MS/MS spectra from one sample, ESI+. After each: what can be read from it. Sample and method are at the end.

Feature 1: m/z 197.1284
70.0654	25 (C4H8N+ (loss of C6H9NO2))
84.0444	27 (C4H6NO+ (loss of C6H11NO))
84.0808	34 (C5H10N+ (loss of C5H7NO2))
86.0964	21 (C5H12N+ (loss of C5H5NO2))
123.0915	27 (C7H11N2+ (loss of C3H6O2))
134.0963	77 (C9H12N+ (loss of CH5NO2))
151.0860	50 (C8H11N2O+ (loss of C2H6O))
179.1174	22 (C10H15N2O+ (loss of H2O))
180.0658	16
197.1283	100 (precursor)
Result: Ion formula C10H17N2O2+; adduct and structure open. Confidence 0.98. It comes off at 1.3 min.

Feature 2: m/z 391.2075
86.0965	11 (C5H12N+)
116.0706	29 (C5H10NO2+)
164.1066	28 (C10H14NO+)
212.1280	15 (C11H18NO3+ (loss of C6H13NO5))
229.1541	16 (C11H21N2O3+ (loss of C6H10O5))
230.1385	71 (C11H20NO4+ (loss of C6H11NO4))
307.1645	100 (C16H23N2O4+ (loss of CH8O4))
337.1769	9 (C17H25N2O5+ (loss of 3 H2O))
355.1860	67 (C17H27N2O6+ (loss of 2 H2O))
373.1963	12 (C17H29N2O7+ (loss of H2O))
Result: C17H31N2O8+; most likely C17H30N2O8 as [M+H]+. No structure assigned. Likely class: Carboxylic acids and derivatives. Confidence 0.98. It comes off at 1.4 min.
Ranked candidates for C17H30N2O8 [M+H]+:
CC(C)CC(NCC(=O)C(O)C(O)C(O)CO)C(=O)N1CCCC1C(=O)O (in silico) (0.15)
not listed (0.85)

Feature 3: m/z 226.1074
70.0653	4 (C4H8N+ (loss of C7H8O4))
84.0444	4 (C4H6NO+ (loss of C7H10O3))
84.0808	7 (C5H10N+ (loss of C6H6O4))
86.0965	21 (C5H12N+ (loss of C6H4O4))
126.0549	70 (C6H8NO2+ (loss of C5H8O2))
130.0859	3
134.0962	11 (C9H12N+ (loss of C2H4O4))
161.1074	12
180.1021	7 (C10H14NO2+ (loss of CH2O2))
226.1072	100 (precursor)
Result: C11H16NO4+; most likely C11H15NO4 as [M+H]+. No structure assigned. Confidence 0.76. It comes off at 1.4 min.
Ranked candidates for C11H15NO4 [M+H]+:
5-(3-hydroxy-2-methyl-4-oxo-1-pyridinyl)pentanoic acid, Cc1c(O)c(=O)ccn1CCCCC(=O)O (0.15)
not listed (0.85)

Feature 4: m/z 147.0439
72.0810	4
84.0808	5
91.0542	43 (C7H7+ (loss of C2O2))
119.0491	100 (C8H7O+ (loss of CO))
120.0525	4
123.9644	5
147.0440	75 (precursor)
Result: Ion formula C9H7O2+; adduct and structure open. Confidence 1.00. It comes off at 1.5 min.

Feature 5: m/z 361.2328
70.0655	20 (C4H8N+)
72.0812	7 (C4H10N+)
84.0808	100 (C5H10N+)
86.0967	11 (C5H12N+)
98.0965	7 (C6H12N+)
130.0863	76 (C6H12NO2+)
200.1273	10 (C10H18NO3+ (loss of C7H15NO3))
284.1846	10 (C15H26NO4+ (loss of C2H7NO2))
343.2236	30 (C17H31N2O5+ (loss of H2O))
361.2339	34 (precursor)
Result: C17H33N2O6+; most likely C17H32N2O6 as [M+H]+. No structure assigned. Likely class: Carboxylic acids and derivatives. Confidence 0.89. It comes off at 1.6 min.
Ranked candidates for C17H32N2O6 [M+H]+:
tert-butyl 2-amino-6-(2,3-diacetyloxypropylamino)hexanoate, CC(=O)OCC(CNCCCCC(N)C(=O)OC(C)(C)C)OC(C)=O (0.11)
CN(C(=O)OC(C)(C)C)C(CCCCNC(=O)OC(C)(C)C)C(=O)O (0.03)
not listed (0.86)

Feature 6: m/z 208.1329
105.0334	10 (C7H5O+ (loss of C5H13NO))
107.0491	6 (C7H7O+ (loss of C5H11NO))
119.0852	5 (C9H11+ (loss of C3H7NO2))
120.0807	4
147.0805	8 (C10H11O+ (loss of C2H7NO))
149.0597	100 (C9H9O2+ (loss of C3H9N))
150.0634	4
162.0549	56
163.0583	3
208.1329	23 (precursor)
Result: Ion formula C12H18NO2+; adduct and structure open. Confidence 0.98. It comes off at 1.6 min.

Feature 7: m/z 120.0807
65.0389	3 (C5H5+ (loss of C3H5N))
78.9971	2
79.0543	2 (C6H7+ (loss of C2H3N))
91.0542	19 (C7H7+ (loss of CH3N))
92.0576	2
93.0698	14 (C7H9+ (loss of HCN))
97.0075	9
103.0541	31 (C8H7+ (loss of NH3))
111.0438	1
120.0807	100 (precursor)
Result: Ion formula C8H10N+; adduct and structure open. Confidence 1.00. It comes off at 1.6 min.

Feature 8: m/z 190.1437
88.0393	25 (C3H6NO2+ (loss of C6H14O))
95.0855	34 (C7H11+ (loss of C2H9NO3))
109.1013	8 (C8H13+ (loss of CH7NO3))
112.1120	76 (C7H14N+ (loss of C2H6O3))
126.1276	12 (C8H16N+ (loss of CH2O2 + H2O))
130.1226	100 (C7H16NO+ (loss of C2H4O2))
154.1227	10 (C9H16NO+ (loss of 2 H2O))
162.0549	96
172.1331	38 (C9H18NO2+ (loss of H2O))
190.1437	18 (precursor)
Result: C9H20NO3+; most likely C9H19NO3 as [M+H]+. No structure assigned. Likely class: Carboxylic acids and derivatives. Confidence 0.99. It comes off at 1.7 min.
Ranked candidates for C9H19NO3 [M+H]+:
CCCCCC(O)C(N)CC(=O)O (in silico) (0.12)
CCCCC(O)CC(N)CC(=O)O (in silico) (0.05)
not listed (0.83)

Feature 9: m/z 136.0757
79.0543	10 (C6H7+ (loss of C2H3NO))
81.0337	6 (C5H5O+ (loss of C3H5N))
91.0542	100 (C7H7+ (loss of CH3NO))
92.0573	4
93.0696	5 (C7H9+ (loss of HNCO))
107.0490	7 (C7H7O+ (loss of CH3N))
107.0854	5
119.0490	3
122.0363	9
136.0755	29 (precursor)
Result: Ion formula C8H10NO+; adduct and structure open. Confidence 1.00. It comes off at 1.8 min.

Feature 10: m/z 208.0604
108.0443	16 (C6H6NO+ (loss of C4H4O3))
119.0853	4
147.0800	6
149.0596	29 (C9H9O2+ (loss of CHNO2))
162.0548	100 (C9H8NO2+ (loss of CH2O2))
162.1275	12
163.0587	5
190.0491	4 (C10H8NO3+ (loss of H2O))
190.1225	8
Result: Ion formula C10H10NO4+; adduct and structure open. Confidence 1.00. It comes off at 1.8 min.

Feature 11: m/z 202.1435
81.0698	6 (C6H9+ (loss of C4H11NO3))
86.0963	9 (C5H12N+ (loss of C5H8O3))
95.0855	6 (C7H11+ (loss of C3H9NO3))
112.1122	10 (C7H14N+ (loss of C3H6O3))
129.1384	8
142.1227	48 (C8H16NO+ (loss of C2H4O2))
156.1383	100 (C9H18NO+ (loss of CH2O2))
166.1225	18 (C10H16NO+ (loss of 2 H2O))
184.1331	37 (C10H18NO2+ (loss of H2O))
202.1440	19 (precursor)
Result: C10H20NO3+; most likely C10H19NO3 as [M+H]+. No structure assigned. Likely class: Carboxylic acids and derivatives. Confidence 0.88. It comes off at 1.8 min.

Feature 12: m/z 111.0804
55.0184	11 (C3H3O+ (loss of C4H8))
55.0547	100 (C4H7+ (loss of C3H4O))
67.0546	10 (C5H7+ (loss of C2H4O))
69.0701	13 (C5H9+ (loss of C2H2O))
70.0653	8
70.9421	24
83.0492	14 (C5H7O+ (loss of C2H4))
83.0856	74 (C6H11+ (loss of CO))
93.0698	11 (C7H9+ (loss of H2O))
111.0804	83 (precursor)
Result: Ion formula C7H11O+; adduct and structure open. Confidence 1.00. It comes off at 1.8 min.

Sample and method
Source given for the study: C57BL/6N
MS platform: Q Exactive
Preparation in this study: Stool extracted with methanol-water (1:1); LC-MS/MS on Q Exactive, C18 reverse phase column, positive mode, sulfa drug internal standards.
Extract: methanol-water (1:1)
Latitude and longitude as deposited: 42.06 N, 87.67 W
Time: necropsy
Material: control food
Method: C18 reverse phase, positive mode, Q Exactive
Project: ONR Primary - Stool
Keywords: sleep, GNPS, ONR, Stool, Metabolomics
MassIVE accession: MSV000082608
